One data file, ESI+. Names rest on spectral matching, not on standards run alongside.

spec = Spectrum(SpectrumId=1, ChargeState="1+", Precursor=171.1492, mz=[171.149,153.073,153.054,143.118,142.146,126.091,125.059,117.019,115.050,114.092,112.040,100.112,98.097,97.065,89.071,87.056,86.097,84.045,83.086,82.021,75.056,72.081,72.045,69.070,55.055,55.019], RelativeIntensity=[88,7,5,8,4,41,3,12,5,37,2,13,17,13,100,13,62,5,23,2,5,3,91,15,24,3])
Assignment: Likely formula C9H18N2O ([M+H]+, ion C9H19N2O+). Elutes at 46 s.
Structure candidates for C9H18N2O [M+H]+, most likely first: 3-Cyclohexyl-1,1-dimethylurea, CN(C)C(=O)NC1CCCCC1: 0.36; not listed: 0.64
Annotated peaks: 55.055 = C4H7+ loss of C5H12N2O; 69.070 = C5H9+ loss of C4H10N2O; 72.045 = C3H6NO+ loss of C6H13N; 75.056 = C2H7N2O+ loss of C7H12; 83.086 = C6H11+ loss of C3H8N2O; 84.045 = C4H6NO+ loss of C5H13N; 86.097 = C5H12N+ loss of C4H7NO; 87.056 = C3H7N2O+ loss of C6H12; 89.071 = C3H9N2O+ loss of C6H10; 97.065 = C6H9O+ loss of C3H10N2; 98.097 = C6H12N+ loss of C3H7NO; 100.112 = C6H14N+ loss of C3H5NO; 114.092 = C6H12NO+ loss of C3H7N; 126.091 = C7H12NO+ loss of C2H7N; 143.118 = C7H15N2O+ loss of C2H4; 171.149 = C9H19N2O+ (precursor)

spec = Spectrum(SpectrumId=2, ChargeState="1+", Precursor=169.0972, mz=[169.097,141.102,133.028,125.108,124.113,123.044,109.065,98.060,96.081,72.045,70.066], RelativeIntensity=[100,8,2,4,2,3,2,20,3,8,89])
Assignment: The ion is C8H13N2O2+. Class: Carboxylic acids and derivatives. Elutes at 24 s.
Annotated peaks: 70.066 = C4H8N+ loss of C4H5NO2; 72.045 = C3H6NO+ loss of C5H7NO; 98.060 = C5H8NO+ loss of C3H5NO; 125.108 = C7H13N2+ loss of CO2; 141.102 = C7H13N2O+ loss of CO; 169.097 = C8H13N2O2+ (precursor)

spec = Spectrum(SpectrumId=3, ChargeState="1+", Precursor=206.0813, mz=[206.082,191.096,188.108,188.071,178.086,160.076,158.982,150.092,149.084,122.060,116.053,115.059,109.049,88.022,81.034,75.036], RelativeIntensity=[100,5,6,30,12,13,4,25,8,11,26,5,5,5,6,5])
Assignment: The ion is C11H12NO3+. Elutes at 31 s.
Structure candidates for C11H11NO3 [M+H]+, most likely first: C#CCCC(=O)Nc1c(O)cccc1O (in silico): 0.16; not listed: 0.84
Annotated peaks: 81.034 = C5H5O+ loss of C6H7NO2; 122.060 = C7H8NO+ loss of C4H4O2; 149.084 = C9H11NO+•; 150.092 = C9H12NO+ loss of C2O2; 160.076 = C10H10NO+ loss of CH2O2; 178.086 = C10H12NO2+ loss of CO; 188.071 = C11H10NO2+ loss of H2O; 206.082 = C11H12NO3+ (precursor)

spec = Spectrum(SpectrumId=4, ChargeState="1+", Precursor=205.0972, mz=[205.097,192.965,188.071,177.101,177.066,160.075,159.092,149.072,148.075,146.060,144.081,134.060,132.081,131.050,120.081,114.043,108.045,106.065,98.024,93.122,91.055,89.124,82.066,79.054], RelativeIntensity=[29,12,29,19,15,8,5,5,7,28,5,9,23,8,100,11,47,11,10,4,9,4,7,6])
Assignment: Likely formula C11H12N2O2 ([M+H]+, ion C11H13N2O2+). Class: Carboxylic acids and derivatives. Elutes at 36 s.
Structure candidates for C11H12N2O2 [M+H]+, most likely first: O=C1CNC(=O)C(Cc2ccccc2)N1: 0.42; not listed: 0.58
Annotated peaks: 79.054 = C6H7+ loss of C5H6N2O2; 82.066 = C5H8N+ loss of C6H5NO2; 91.055 = C7H7+ loss of C4H6N2O2; 98.024 = C4H4NO2+ loss of C7H9N; 106.065 = C7H8N+ loss of C4H5NO2; 108.045 = C6H6NO+ loss of C5H7NO; 120.081 = C8H10N+ loss of C3H3NO2; 131.050 = C9H7O+ loss of C2H6N2O; 132.081 = C9H10N+ loss of C2H3NO2; 134.060 = C8H8NO+ loss of C3H5NO; 144.081 = C10H10N+ loss of CH3NO2; 146.060 = C9H8NO+ loss of C2H5NO; 148.075 = C9H10NO+ loss of C2H3NO; 149.072 = C8H9N2O+ loss of C3H4O; 159.092 = C10H11N2+ loss of CH2O2; 177.066 = C9H9N2O2+ loss of C2H4; 188.071 = C11H10NO2+ loss of NH3; 205.097 = C11H13N2O2+ (precursor)

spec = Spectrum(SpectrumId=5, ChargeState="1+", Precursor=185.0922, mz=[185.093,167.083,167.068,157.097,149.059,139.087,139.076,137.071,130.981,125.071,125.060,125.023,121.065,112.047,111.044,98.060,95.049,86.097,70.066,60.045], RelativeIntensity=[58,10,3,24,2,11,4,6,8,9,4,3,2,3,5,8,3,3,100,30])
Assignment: The ion is C8H13N2O3+. Class: Carboxylic acids and derivatives. Elutes at 23 s.
Structure candidates for C8H12N2O3 [M+H]+, most likely first: O=C1NC(CO)C(=O)N2CCCC12: 0.47; not listed: 0.53
Annotated peaks: 60.045 = C2H6NO+ loss of C6H7NO2; 70.066 = C4H8N+ loss of C4H5NO3; 98.060 = C5H8NO+ loss of C3H5NO2; 111.044 = C6H7O2+ loss of C2H6N2O; 125.071 = C6H9N2O+ loss of C2H4O2; 137.071 = C7H9N2O+ loss of CH4O2; 139.087 = C7H11N2O+ loss of CH2O2; 157.097 = C7H13N2O2+ loss of CO; 185.093 = C8H13N2O3+ (precursor)

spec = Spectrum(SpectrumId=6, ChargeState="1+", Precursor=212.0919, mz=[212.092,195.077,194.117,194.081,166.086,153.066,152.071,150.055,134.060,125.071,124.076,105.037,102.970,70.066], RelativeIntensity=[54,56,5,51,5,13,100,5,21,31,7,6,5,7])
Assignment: Likely formula C10H13NO4 ([M+H]+, ion C10H14NO4+). Elutes at 23 s.
Structure candidates for C10H13NO4 [M+H]+, most likely first: CC(=O)OCc1c(CO)cnc(C)c1O: 0.08; CC(=O)OCc1cnc(C)c(O)c1CO (in silico): 0.03; not listed: 0.89
Annotated peaks: 70.066 = C4H8N+ loss of C6H6O4; 124.076 = C7H10NO+ loss of C3H4O3; 134.060 = C8H8NO+ loss of C2H6O3; 150.055 = C8H8NO2+ loss of C2H6O2; 152.071 = C8H10NO2+ loss of C2H4O2; 166.086 = C9H12NO2+ loss of CH2O2; 194.081 = C10H12NO3+ loss of H2O; 212.092 = C10H14NO4+ (precursor)

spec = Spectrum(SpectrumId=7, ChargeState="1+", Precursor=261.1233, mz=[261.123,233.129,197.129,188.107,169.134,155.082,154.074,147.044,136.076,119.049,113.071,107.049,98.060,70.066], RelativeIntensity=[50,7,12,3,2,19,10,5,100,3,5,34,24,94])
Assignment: Putatively cyclo(tyrosyl-prolyl) (C14H16N2O3, [M+H]+): O=C1C(Cc2ccc(O)cc2)N=C(O)C2CCCN12. (Carboxylic acids and derivatives). Elutes at 32 s.
Annotated peaks: 70.066 = C4H8N+ pyrrolinium (proline/pyrrolidine immonium); 98.060 = C5H8NO+ loss of C9H9NO2; 107.049 = C7H7O+ hydroxybenzyl; 113.071 = C5H9N2O+ loss of C9H8O2; 119.049 = C8H7O+ loss of C6H10N2O2; 136.076 = C8H10NO+ tyrosine immonium; 147.044 = C9H7O2+ loss of C5H10N2O; 155.082 = C7H11N2O2+ from *C1N=C(O)C2CCCN2C1=O; 188.107 = C12H14NO+ loss of C2H3NO2; 233.129 = C13H17N2O2+ loss of CO; 261.123 = C14H17N2O3+ (precursor)

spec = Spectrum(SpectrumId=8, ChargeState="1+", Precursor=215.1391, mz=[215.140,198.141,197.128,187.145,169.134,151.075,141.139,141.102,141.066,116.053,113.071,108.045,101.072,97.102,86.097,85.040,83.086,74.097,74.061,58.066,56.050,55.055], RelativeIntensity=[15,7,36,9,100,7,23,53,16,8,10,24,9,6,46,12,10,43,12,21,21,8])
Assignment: Likely formula C10H18N2O3 ([M+H]+, ion C10H19N2O3+). Elutes at 29 s.
Structure candidates for C10H18N2O3 [M+H]+, most likely first: CC(C)CC1NC(=O)C(C(C)O)NC1=O: 0.20; 3-butan-2-yl-6-(1-hydroxyethyl)piperazine-2,5-dione, CCC(C)C1NC(=O)C(C(C)O)NC1=O (in silico): 0.08; not listed: 0.72
Annotated peaks: 55.055 = C4H7+ loss of C6H12N2O3; 56.050 = C3H6N+ loss of C7H13NO3; 58.066 = C3H8N+ loss of C7H11NO3; 74.061 = C3H8NO+ loss of C7H11NO2; 74.097 = C4H12N+ loss of C6H7NO3; 83.086 = C6H11+ loss of C4H8N2O3; 85.040 = C3H5N2O+ loss of C7H14O2; 86.097 = C5H12N+ loss of C5H7NO3; 97.102 = C7H13+ loss of C3H6N2O3; 101.072 = C4H9N2O+ loss of C6H10O2; 108.045 = C6H6NO+ loss of C4H13NO2; 113.071 = C5H9N2O+ loss of C5H10O2; 141.066 = C6H9N2O2+ loss of C4H10O; 141.102 = C7H13N2O+ loss of C3H6O2; 141.139 = C8H17N2+ loss of C2H2O3; 151.075 = C9H11O2+ loss of CH8N2O; 169.134 = C9H17N2O+ loss of CH2O2; 187.145 = C9H19N2O2+ loss of CO; 197.128 = C10H17N2O2+ loss of H2O; 215.140 = C10H19N2O3+ (precursor)

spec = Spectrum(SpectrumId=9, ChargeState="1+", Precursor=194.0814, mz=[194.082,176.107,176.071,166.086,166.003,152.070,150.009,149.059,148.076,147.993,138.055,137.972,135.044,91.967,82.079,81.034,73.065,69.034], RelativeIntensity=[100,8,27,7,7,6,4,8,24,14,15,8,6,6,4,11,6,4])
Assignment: The ion is C10H12NO3+. Elutes at 20 s.
Annotated peaks: 69.034 = C4H5O+ loss of C6H7NO2; 73.065 = C4H9O+ loss of C6H3NO2; 81.034 = C5H5O+ loss of C5H7NO2; 135.044 = C8H7O2+ loss of C2H5NO; 138.055 = C7H8NO2+ loss of C3H4O; 148.076 = C9H10NO+ loss of CH2O2; 149.059 = C9H9O2+ loss of CH3NO; 152.070 = C8H10NO2+ loss of C2H2O; 166.086 = C9H12NO2+ loss of CO; 176.071 = C10H10NO2+ loss of H2O; 194.082 = C10H12NO3+ (precursor)

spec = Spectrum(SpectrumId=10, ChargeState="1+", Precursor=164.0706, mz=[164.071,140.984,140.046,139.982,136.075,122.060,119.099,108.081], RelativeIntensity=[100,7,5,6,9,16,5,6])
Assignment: The ion is C9H10NO2+. Elutes at 37 s.
Annotated peaks: 108.081 = C7H10N+ loss of C2O2; 122.060 = C7H8NO+ loss of C2H2O; 136.075 = C8H10NO+ loss of CO; 164.071 = C9H10NO2+ (precursor)

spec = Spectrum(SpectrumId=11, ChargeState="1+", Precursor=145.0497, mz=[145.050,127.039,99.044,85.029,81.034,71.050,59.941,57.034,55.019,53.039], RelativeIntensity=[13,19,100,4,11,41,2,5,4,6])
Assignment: The ion is C6H9O4+. Possibly formed in the source. Elutes at 20 s.
Annotated peaks: 53.039 = C4H5+ loss of C2H4O4; 55.019 = C3H3O+ loss of C3H6O3; 57.034 = C3H5O+ loss of C3H4O3; 71.050 = C4H7O+ loss of C2H2O3; 81.034 = C5H5O+ loss of CH2O2 + H2O; 99.044 = C5H7O2+ loss of CH2O2; 127.039 = C6H7O3+ loss of H2O; 145.050 = C6H9O4+ (precursor)

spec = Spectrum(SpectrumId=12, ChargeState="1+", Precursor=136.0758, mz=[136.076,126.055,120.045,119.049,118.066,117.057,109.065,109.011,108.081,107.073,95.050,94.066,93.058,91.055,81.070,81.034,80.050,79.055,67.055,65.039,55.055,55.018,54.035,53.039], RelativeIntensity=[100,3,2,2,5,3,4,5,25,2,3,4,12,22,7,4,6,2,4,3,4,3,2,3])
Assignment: The ion is C8H10NO+. Elutes at 22 s.
Annotated peaks: 53.039 = C4H5+ loss of C4H5NO; 54.035 = C3H4N+ loss of C5H6O; 55.018 = C3H3O+ loss of C5H7N; 55.055 = C4H7+ loss of C4H3NO; 65.039 = C5H5+ loss of C3H5NO; 67.055 = C5H7+ loss of C3H3NO; 79.055 = C6H7+ loss of C2H3NO; 80.050 = C5H6N+ loss of C3H4O; 81.034 = C5H5O+ loss of C3H5N; 81.070 = C6H9+ loss of C2HNO; 91.055 = C7H7+ loss of CH3NO; 93.058 = C6H7N+•; 94.066 = C6H8N+ loss of C2H2O; 95.050 = C6H7O+ loss of C2H3N; 108.081 = C7H10N+ loss of CO; 109.065 = C7H9O+ loss of HCN; 117.057 = C8H7N+•; 118.066 = C8H8N+ loss of H2O; 119.049 = C8H7O+ loss of NH3; 120.045 = C7H6NO+ loss of CH4; 136.076 = C8H10NO+ (precursor)

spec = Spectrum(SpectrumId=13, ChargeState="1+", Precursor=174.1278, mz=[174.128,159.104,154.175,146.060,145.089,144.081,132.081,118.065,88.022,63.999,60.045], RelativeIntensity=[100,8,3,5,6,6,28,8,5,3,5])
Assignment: Likely formula C12H15N ([M+H]+, ion C12H16N+). Elutes at 45 s.
Annotated peaks: 118.065 = C8H8N+ loss of C4H8; 132.081 = C9H10N+ loss of C3H6; 144.081 = C10H10N+ loss of C2H6; 145.089 = C10H11N+•; 159.104 = C11H13N+•; 174.128 = C12H16N+ (precursor)

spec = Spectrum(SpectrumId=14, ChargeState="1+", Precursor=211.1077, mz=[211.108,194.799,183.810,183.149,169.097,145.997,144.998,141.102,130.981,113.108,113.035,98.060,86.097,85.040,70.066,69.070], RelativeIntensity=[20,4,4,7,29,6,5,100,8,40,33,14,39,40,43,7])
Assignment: The ion is C10H15N2O3+. Class: Carboxylic acids and derivatives. Elutes at 31 s.
Annotated peaks: 69.070 = C5H9+ loss of C5H6N2O3; 70.066 = C4H8N+ loss of C6H7NO3; 85.040 = C3H5N2O+ loss of C7H10O2; 86.097 = C5H12N+ loss of C5H3NO3; 98.060 = C5H8NO+ loss of C5H7NO2; 113.035 = C4H5N2O2+ loss of C6H10O; 113.108 = C6H13N2+ loss of C4H2O3; 141.102 = C7H13N2O+ loss of C3H2O2; 169.097 = C8H13N2O2+ loss of C2H2O; 211.108 = C10H15N2O3+ (precursor)

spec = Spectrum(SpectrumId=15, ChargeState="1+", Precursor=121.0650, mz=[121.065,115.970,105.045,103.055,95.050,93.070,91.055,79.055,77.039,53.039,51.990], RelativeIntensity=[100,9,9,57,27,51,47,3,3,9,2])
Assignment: The ion is C8H9O+. Elutes at 42 s.
Annotated peaks: 53.039 = C4H5+ loss of C4H4O; 77.039 = C6H5+ loss of C2H4O; 79.055 = C6H7+ loss of C2H2O; 91.055 = C7H7+ loss of CH2O; 93.070 = C7H9+ loss of CO; 95.050 = C6H7O+ loss of C2H2; 103.055 = C8H7+ loss of H2O; 121.065 = C8H9O+ (precursor)

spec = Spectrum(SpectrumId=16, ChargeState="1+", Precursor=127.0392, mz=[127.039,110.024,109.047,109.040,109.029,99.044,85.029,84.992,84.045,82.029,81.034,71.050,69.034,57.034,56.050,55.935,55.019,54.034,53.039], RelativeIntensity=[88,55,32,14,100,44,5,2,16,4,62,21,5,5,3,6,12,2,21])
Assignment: The ion is C6H7O3+. Elutes at 22 s.
Annotated peaks: 53.039 = C4H5+ loss of C2H2O3; 55.019 = C3H3O+ loss of C3H4O2; 57.034 = C3H5O+ loss of C3H2O2; 69.034 = C4H5O+ loss of C2H2O2; 71.050 = C4H7O+ loss of C2O2; 81.034 = C5H5O+ loss of CH2O2; 85.029 = C4H5O2+ loss of C2H2O; 99.044 = C5H7O2+ loss of CO; 109.029 = C6H5O2+ loss of H2O; 127.039 = C6H7O3+ (precursor)

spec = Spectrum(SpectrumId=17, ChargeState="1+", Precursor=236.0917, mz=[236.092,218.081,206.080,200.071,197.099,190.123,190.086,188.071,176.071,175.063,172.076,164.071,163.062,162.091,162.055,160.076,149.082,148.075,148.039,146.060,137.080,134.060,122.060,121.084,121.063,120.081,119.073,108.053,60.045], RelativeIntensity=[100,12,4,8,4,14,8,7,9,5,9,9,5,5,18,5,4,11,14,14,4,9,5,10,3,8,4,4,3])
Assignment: The ion is C12H14NO4+. Elutes at 33 s.
Annotated peaks: 60.045 = C2H6NO+ loss of C10H8O3; 119.073 = C8H9N+•; 120.081 = C8H10N+ loss of C4H4O4; 122.060 = C7H8NO+ loss of C5H6O3; 134.060 = C8H8NO+ loss of C4H6O3; 146.060 = C9H8NO+ loss of C3H6O3; 148.039 = C8H6NO2+ loss of C4H8O2; 148.075 = C9H10NO+ loss of C3H4O3; 160.076 = C10H10NO+ loss of C2H4O3; 162.055 = C9H8NO2+ loss of C3H6O2; 162.091 = C10H12NO+ loss of C2H2O3; 163.062 = C9H9NO2+•; 164.071 = C9H10NO2+ loss of C3H4O2; 172.076 = C11H10NO+ loss of CH2O2 + H2O; 175.063 = C10H9NO2+•; 176.071 = C10H10NO2+ loss of C2H4O2; 188.071 = C11H10NO2+ loss of CH4O2; 190.086 = C11H12NO2+ loss of CH2O2; 200.071 = C12H10NO2+ loss of 2 H2O; 218.081 = C12H12NO3+ loss of H2O; 236.092 = C12H14NO4+ (precursor)

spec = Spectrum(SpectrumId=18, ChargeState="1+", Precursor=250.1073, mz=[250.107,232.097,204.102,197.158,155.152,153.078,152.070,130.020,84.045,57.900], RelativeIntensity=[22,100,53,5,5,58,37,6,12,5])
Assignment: Likely formula C13H15NO4 ([M+H]+, ion C13H16NO4+). Elutes at 37 s.
Annotated peaks: 84.045 = C4H6NO+ loss of C9H10O3; 152.070 = C8H10NO2+ loss of C5H6O2; 153.078 = C8H11NO2+•; 204.102 = C12H14NO2+ loss of CH2O2; 232.097 = C13H14NO3+ loss of H2O; 250.107 = C13H16NO4+ (precursor)

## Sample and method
Organisms in the study include: Botrytis cinerea, Bacillus subtilis
Mass spectrometer: Q Exactive HF
Study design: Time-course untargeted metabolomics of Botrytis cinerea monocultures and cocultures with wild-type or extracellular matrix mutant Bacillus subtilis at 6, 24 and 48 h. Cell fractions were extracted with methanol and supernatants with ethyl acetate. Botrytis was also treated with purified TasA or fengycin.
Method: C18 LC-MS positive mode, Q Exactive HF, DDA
Study: Botrytis-Bacillus - Interaction
Repository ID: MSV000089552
